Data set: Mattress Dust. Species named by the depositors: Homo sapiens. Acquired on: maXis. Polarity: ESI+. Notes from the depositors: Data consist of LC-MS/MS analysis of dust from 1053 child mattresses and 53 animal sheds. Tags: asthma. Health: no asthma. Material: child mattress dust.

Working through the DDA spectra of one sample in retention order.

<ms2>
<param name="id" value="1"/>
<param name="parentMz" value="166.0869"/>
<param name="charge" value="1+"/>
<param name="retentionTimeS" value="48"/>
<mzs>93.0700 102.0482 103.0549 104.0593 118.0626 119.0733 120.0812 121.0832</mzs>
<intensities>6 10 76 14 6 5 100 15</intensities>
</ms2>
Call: Best structure, with high confidence: Phenylalanine, NC(Cc1ccccc1)C(=O)O (C9H11NO2, [M+H]+). Class: Carboxylic acids and derivatives. Estimated probability 0.91.
Fragment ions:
- 93.0700 C7H9+ (piece *Cc1ccccc1)
- 103.0549 C8H7+ (loss of CH5NO2)
- 120.0812 C8H10N+ phenylalanine immonium
Structure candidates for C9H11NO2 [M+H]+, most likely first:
- Phenylalanine, NC(Cc1ccccc1)C(=O)O, p=0.91
- none of these, p=0.09

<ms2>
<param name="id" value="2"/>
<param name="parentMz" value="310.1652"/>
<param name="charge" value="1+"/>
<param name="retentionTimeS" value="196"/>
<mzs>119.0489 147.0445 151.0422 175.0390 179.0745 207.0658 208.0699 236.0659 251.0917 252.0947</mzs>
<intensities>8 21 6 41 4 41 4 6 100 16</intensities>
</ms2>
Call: [M]+ of Sinapine (C16H24NO5); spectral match. C(COC(=O)C=Cc1cc(OC)c(O)c(OC)c1)[N+](C)(C)C. (Cinnamic acids and derivatives).
Fragment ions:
- 119.0489 C8H7O+ (loss of C8H17NO4)
- 147.0445 C9H7O2+ coumaroyl acylium
- 207.0658 C11H11O4+ (piece *C(=O)C=Cc1cc(OC)c(O)c(OC)c1)
- 251.0917 C13H15O5+ (piece *CCOC(=O)C=Cc1cc(OC)c(O)c(OC)c1)

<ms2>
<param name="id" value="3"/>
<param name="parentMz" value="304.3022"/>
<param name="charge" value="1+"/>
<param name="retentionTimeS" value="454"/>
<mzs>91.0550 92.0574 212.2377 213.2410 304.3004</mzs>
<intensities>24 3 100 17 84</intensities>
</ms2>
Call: Benzododecinium, CCCCCCCCCCCC[N+](C)(C)Cc1ccccc1 or a close isomer (C21H38N, [M]+). Class: Benzene and substituted derivatives. Estimated probability 0.97.
Fragment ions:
- 91.0550 C7H7+
- 212.2377 C14H30N+ (loss of C7H8)
- 304.3004 C21H38N+ (precursor)
Structure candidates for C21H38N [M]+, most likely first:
- Benzododecinium, CCCCCCCCCCCC[N+](C)(C)Cc1ccccc1, p=0.97
- none of these, p=0.03

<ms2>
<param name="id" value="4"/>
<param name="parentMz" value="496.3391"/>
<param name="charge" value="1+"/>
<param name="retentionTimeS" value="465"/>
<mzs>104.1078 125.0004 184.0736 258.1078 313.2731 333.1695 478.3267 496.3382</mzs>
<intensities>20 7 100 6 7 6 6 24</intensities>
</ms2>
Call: lysophosphatidylcholine; LPC 16:0; C24H50NO7P; [M+H]+.
Fragment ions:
- 104.1078 C5H14NO+
- 125.0004 C2H6O4P+
- 258.1078 C8H21NO6P+
- 313.2731 C19H37O3+ (loss of C5H14NO4P)
- 478.3267 C24H49NO6P+ (loss of H2O)
- 496.3382 C24H51NO7P+ (precursor)

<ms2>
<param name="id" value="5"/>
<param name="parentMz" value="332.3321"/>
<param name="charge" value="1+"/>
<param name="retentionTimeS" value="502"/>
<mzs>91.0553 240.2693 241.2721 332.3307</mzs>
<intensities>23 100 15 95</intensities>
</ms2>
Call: Benzyl-dimethyl-tetradecylammonium, CCCCCCCCCCCCCC[N+](C)(C)Cc1ccccc1 or a close isomer (C23H42N, [M]+). Class: Benzene and substituted derivatives. Estimated probability 0.97.
Fragment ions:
- 91.0553 C7H7+
- 240.2693 C16H34N+ (loss of C7H8)
- 332.3307 C23H42N+ (precursor)
Structure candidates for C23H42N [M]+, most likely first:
- Benzyl-dimethyl-tetradecylammonium, CCCCCCCCCCCCCC[N+](C)(C)Cc1ccccc1, p=0.97
- none of these, p=0.03

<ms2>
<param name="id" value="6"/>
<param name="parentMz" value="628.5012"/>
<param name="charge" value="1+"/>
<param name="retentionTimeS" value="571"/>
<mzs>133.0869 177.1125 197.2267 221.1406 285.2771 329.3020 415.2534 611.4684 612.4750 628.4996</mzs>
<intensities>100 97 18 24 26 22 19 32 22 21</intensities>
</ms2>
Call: Composition C32H70NO10+; not identified further. Class: Organooxygen compounds. Estimated probability 0.98.
Fragment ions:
- 197.2267 C14H29+
- 285.2771 C18H37O2+
- 329.3020 C20H41O3+
- 415.2534 C18H39O10+
- 611.4684 C32H67O10+ (loss of NH3)
- 612.4750 C31H66NO10+ (loss of CH4)
- 628.4996 C32H70NO10+ (precursor)

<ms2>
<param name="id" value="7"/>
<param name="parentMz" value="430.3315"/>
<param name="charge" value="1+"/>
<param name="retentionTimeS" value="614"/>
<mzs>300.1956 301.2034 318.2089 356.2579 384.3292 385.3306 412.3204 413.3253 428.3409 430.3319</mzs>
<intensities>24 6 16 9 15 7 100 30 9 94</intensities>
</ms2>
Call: Composition C27H44NO3+; not identified further. Estimated probability 0.94.
Fragment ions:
- 300.1956 C19H26NO2+ (loss of C8H18O)
- 318.2089 C19H28NO3+ (loss of C8H16)
- 356.2579 C23H34NO2+ (loss of C4H10O)
- 384.3292 C26H42NO+ (loss of CH2O2)
- 412.3204 C27H42NO2+ (loss of H2O)
- 430.3319 C27H44NO3+ (precursor)
